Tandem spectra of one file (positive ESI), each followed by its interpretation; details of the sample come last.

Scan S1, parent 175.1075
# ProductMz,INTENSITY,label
41.037,3,
43.054,12,C3H7+
44.049,29,C2H6N+
85.014,2,
86.096,100,C5H12N+
129.101,2,
162.030,2,
Result: Likely formula C7H14N2O3 ([M+H]+, ion C7H15N2O3+). Likely class: Carboxylic acids and derivatives. It comes off at 3.6 min.
Structure candidates for C7H14N2O3 [M+H]+, most likely first: CC(C)CC(NC(N)=O)C(=O)O: 0.26 | CC(C)CC(N)C(=O)NC(=O)O (in silico): 0.05 | not listed: 0.69

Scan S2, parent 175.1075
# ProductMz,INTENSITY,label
40.986,5,
41.038,17,C3H5+
43.054,52,C3H7+
44.049,100,C2H6N+
55.017,4,
69.073,3,
86.096,9,C5H12N+
92.996,8,
Result: Likely formula C7H14N2O3 ([M+H]+, ion C7H15N2O3+). Likely class: Carboxylic acids and derivatives. It comes off at 3.6 min.
Structure candidates for C7H14N2O3 [M+H]+, most likely first: CC(C)CC(NC(N)=O)C(=O)O: 0.12 | carbamoyl (2S)-2-amino-4-methylpentanoate, CC(C)CC(N)C(=O)OC(N)=O: 0.06 | not listed: 0.82

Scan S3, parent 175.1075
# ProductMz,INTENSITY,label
41.037,12,C3H5+
43.053,57,C3H7+
44.049,100,C2H6N+
55.017,6,
55.934,5,
56.934,3,
56.964,3,
86.096,11,C5H12N+
114.916,4,
Result: Likely formula C7H14N2O3 ([M+H]+, ion C7H15N2O3+). Likely class: Carboxylic acids and derivatives. It comes off at 3.6 min.
Structure candidates for C7H14N2O3 [M+H]+, most likely first: CC(C)CC(NC(N)=O)C(=O)O: 0.12 | carbamoyl (2S)-2-amino-4-methylpentanoate, CC(C)CC(N)C(=O)OC(N)=O: 0.06 | not listed: 0.82

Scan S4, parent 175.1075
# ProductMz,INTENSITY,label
43.053,4,
44.049,19,C2H6N+
86.096,100,C5H12N+
Result: Likely formula C7H14N2O3 ([M+H]+, ion C7H15N2O3+). Likely class: Carboxylic acids and derivatives. It comes off at 3.6 min.
Structure candidates for C7H14N2O3 [M+H]+, most likely first: CC(C)CC(NC(N)=O)C(=O)O: 0.26 | CC(C)CC(N)C(=O)NC(=O)O (in silico): 0.05 | not listed: 0.69

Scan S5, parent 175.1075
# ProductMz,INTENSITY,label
41.038,30,C3H5+
43.054,51,C3H7+
44.049,100,C2H6N+
55.016,7,
58.064,3,
70.066,5,C4H8N+
86.095,10,C5H12N+
92.897,6,
Result: Likely formula C7H14N2O3 ([M+H]+, ion C7H15N2O3+). Likely class: Carboxylic acids and derivatives. It comes off at 3.6 min.
Structure candidates for C7H14N2O3 [M+H]+, most likely first: CC(C)CC(NC(N)=O)C(=O)O: 0.12 | carbamoyl (2S)-2-amino-4-methylpentanoate, CC(C)CC(N)C(=O)OC(N)=O: 0.06 | not listed: 0.82

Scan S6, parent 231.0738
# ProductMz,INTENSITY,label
72.081,100,C4H10N+
72.937,28,
83.951,5,
90.975,12,
93.057,43,C6H7N+•
93.107,4,
95.085,37,C7H11+
103.052,18,
134.986,8,
142.066,36,
158.096,40,
158.166,3,
166.959,11,
Result: The ion is C10H12N2NaO3+. This ion alone may not settle the call. It comes off at 3.7 min.

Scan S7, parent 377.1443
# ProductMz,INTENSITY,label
43.017,6,
69.034,20,C4H5O+
69.078,2,
71.048,10,C4H7O+
87.043,4,C4H7O2+
99.045,12,C5H7O2+
214.128,14,
243.087,86,
243.977,2,
245.102,6,C12H13N4O2+
276.891,13,
294.901,2,
316.128,3,
341.160,3,
377.145,100,C17H21N4O6+ (precursor)
Result: Riboflavin, Cc1cc2nc3c(=O)[nH]c(=O)nc-3n(CC(O)C(O)C(O)CO)c2cc1C or a close isomer (C17H20N4O6, [M+H]+). Likely class: Pteridines and derivatives. It comes off at 3.8 min.
Structure candidates for C17H20N4O6 [M+H]+, most likely first: Riboflavin, Cc1cc2nc3c(=O)[nH]c(=O)nc-3n(CC(O)C(O)C(O)CO)c2cc1C: 0.42 | Cc1ccc2c(nc3c(=O)[nH]c(=O)nc-3n2CC(O)C(O)C(O)CO)c1C: 0.04 | Cc1ccc2nc3c(=O)[nH]c(=O)nc-3n(CC(O)C(O)C(O)CO)c2c1C: 0.03 | not listed: 0.51

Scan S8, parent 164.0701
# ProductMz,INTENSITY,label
41.044,6,
44.991,9,
46.987,44,
53.002,8,C3HO+
53.037,24,
60.987,11,
62.982,42,
67.092,2,
68.048,20,
69.033,11,C4H5O+
76.997,4,
78.047,8,
78.101,2,
91.055,64,C7H7+
95.011,22,
95.036,100,C5H5NO+•
96.043,28,
101.038,9,C8H5+
108.043,13,C6H6NO+
120.045,78,C7H6NO+
120.081,15,C8H10N+
120.104,3,
121.050,18,
134.060,5,C8H8NO+
149.046,8,
Result: The ion is C9H10NO2+. It comes off at 3.9 min.

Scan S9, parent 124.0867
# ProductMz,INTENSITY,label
42.034,100,C2H4N+
55.055,19,C4H7+
66.033,12,C4H4N+
80.049,10,C5H6N+
83.061,36,C4H7N2+
124.087,54,C6H10N3+ (precursor)
Result: The ion is C6H10N3+. It comes off at 4.1 min.

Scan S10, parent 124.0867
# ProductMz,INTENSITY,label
42.034,100,C2H4N+
42.068,3,
55.935,8,
67.934,32,
82.065,20,C5H8N+
82.878,4,
83.060,73,C4H7N2+
86.023,4,
107.060,6,C6H7N2+
124.087,99,C6H10N3+ (precursor)
Result: The ion is C6H10N3+. It comes off at 4.2 min.

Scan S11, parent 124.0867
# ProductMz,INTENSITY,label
42.034,100,C2H4N+
42.067,3,
51.939,23,
56.965,37,
65.039,59,C5H5+
65.077,2,
Result: Likely formula C6H9N3 ([M+H]+, ion C6H10N3+). It comes off at 4.2 min.
Structure candidates for C6H9N3 [M+H]+, most likely first: 2-amino-4,6-dimethylpyrimidine, Cc1cc(C)nc(N)n1: 0.31 | benzene-1,3,5-triamine, Nc1cc(N)cc(N)c1: 0.13 | not listed: 0.56

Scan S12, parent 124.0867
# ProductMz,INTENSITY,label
42.034,100,C2H4N+
42.063,3,
55.935,15,
67.934,33,
83.060,47,C4H7N2+
124.087,30,C6H10N3+ (precursor)
Result: The ion is C6H10N3+. It comes off at 4.3 min.

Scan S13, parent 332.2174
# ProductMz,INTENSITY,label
41.037,6,
56.049,33,C3H6N+
57.033,3,
72.044,2,
74.060,42,C3H8NO+
76.040,4,
84.043,5,
86.096,100,C5H12N+
102.055,4,
120.065,10,C4H10NO3+
130.051,8,
204.907,6,
Result: Likely formula C15H29N3O5 ([M+H]+, ion C15H30N3O5+). Likely class: Carboxylic acids and derivatives. It comes off at 4.3 min.

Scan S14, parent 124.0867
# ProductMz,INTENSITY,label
42.033,73,C2H4N+
42.059,1,
44.995,15,
55.053,21,C4H7+
55.932,3,
67.934,2,
83.060,49,C4H7N2+
107.059,13,
124.087,100,C6H10N3+ (precursor)
Result: The ion is C6H10N3+. It comes off at 4.6 min.

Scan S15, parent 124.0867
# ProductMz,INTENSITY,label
42.033,100,C2H4N+
55.934,32,
66.031,12,
83.060,46,C4H7N2+
Result: The ion is C6H10N3+. Likely class: Organonitrogen compounds. It comes off at 4.7 min.

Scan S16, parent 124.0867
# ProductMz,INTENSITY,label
42.033,100,C2H4N+
42.059,2,
56.964,24,
59.059,14,
66.033,7,C4H4N+
72.937,5,
83.060,67,C4H7N2+
107.061,27,C6H7N2+
107.084,4,
124.087,92,C6H10N3+ (precursor)
Result: The ion is C6H10N3+. It comes off at 4.8 min.

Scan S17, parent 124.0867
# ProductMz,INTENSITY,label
42.034,11,C2H4N+
55.932,1,
66.034,5,C4H4N+
66.054,1,
66.936,1,
67.934,3,
83.060,22,C4H7N2+
83.095,1,
83.108,1,
107.059,7,
124.087,100,C6H10N3+ (precursor)
Result: The ion is C6H10N3+. It comes off at 4.8 min.

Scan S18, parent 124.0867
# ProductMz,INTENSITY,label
42.034,100,C2H4N+
42.068,3,
64.978,11,
67.935,17,
83.061,41,C4H7N2+
107.059,9,
118.996,4,
124.087,59,C6H10N3+ (precursor)
Result: The ion is C6H10N3+. It comes off at 4.8 min.

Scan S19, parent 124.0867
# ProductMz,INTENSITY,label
42.033,100,C2H4N+
53.939,24,
66.034,7,C4H4N+
67.934,15,
69.045,22,C3H5N2+
Result: Likely formula C6H9N3 ([M+H]+, ion C6H10N3+). It comes off at 5.1 min.
Structure candidates for C6H9N3 [M+H]+, most likely first: 2,4,6-trimethyl-1,3,5-triazine, Cc1nc(C)nc(C)n1: 0.17 | 2-amino-4,6-dimethylpyrimidine, Cc1cc(C)nc(N)n1: 0.05 | Cyanomethine, Cc1cc(N)nc(C)n1: 0.04 | not listed: 0.74

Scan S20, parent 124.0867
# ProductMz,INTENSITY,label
42.033,100,C2H4N+
55.934,12,
67.935,4,
68.941,8,
81.052,19,
82.937,11,
83.060,53,C4H7N2+
107.059,19,C6H7N2+
124.087,52,C6H10N3+ (precursor)
Result: The ion is C6H10N3+. It comes off at 5.1 min.

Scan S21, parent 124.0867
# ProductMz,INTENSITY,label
42.033,62,C2H4N+
59.059,18,C2H7N2+
65.965,4,
66.034,29,C4H4N+
68.944,3,
80.048,6,C5H6N+
82.013,4,
83.061,100,C4H7N2+
83.096,4,
107.060,12,C6H7N2+
124.086,38,C6H10N3+ (precursor)
Result: The ion is C6H10N3+. It comes off at 5.3 min.

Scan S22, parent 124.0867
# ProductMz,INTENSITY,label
42.034,100,C2H4N+
42.059,4,
55.053,5,C4H7+
55.934,5,
62.984,2,
67.933,15,
77.036,7,
121.915,2,
Result: Likely formula C6H9N3 ([M+H]+, ion C6H10N3+). It comes off at 5.3 min.
Structure candidates for C6H9N3 [M+H]+, most likely first: 2,4,6-trimethyl-1,3,5-triazine, Cc1nc(C)nc(C)n1: 0.18 | 2-amino-4,6-dimethylpyrimidine, Cc1cc(C)nc(N)n1: 0.05 | Cyanomethine, Cc1cc(N)nc(C)n1: 0.04 | not listed: 0.73

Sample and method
Organism: Aspergillus section Flavi
Mass spectrometer: Agilent Quadrupole Time-of-Flight LC/MS
Material: agar culture plugs
Extract: isopropanol:ethyl acetate (1:3) with 1% formic acid
Medium: Czapek yeast agar (CYA)
Time: 7 days
Study: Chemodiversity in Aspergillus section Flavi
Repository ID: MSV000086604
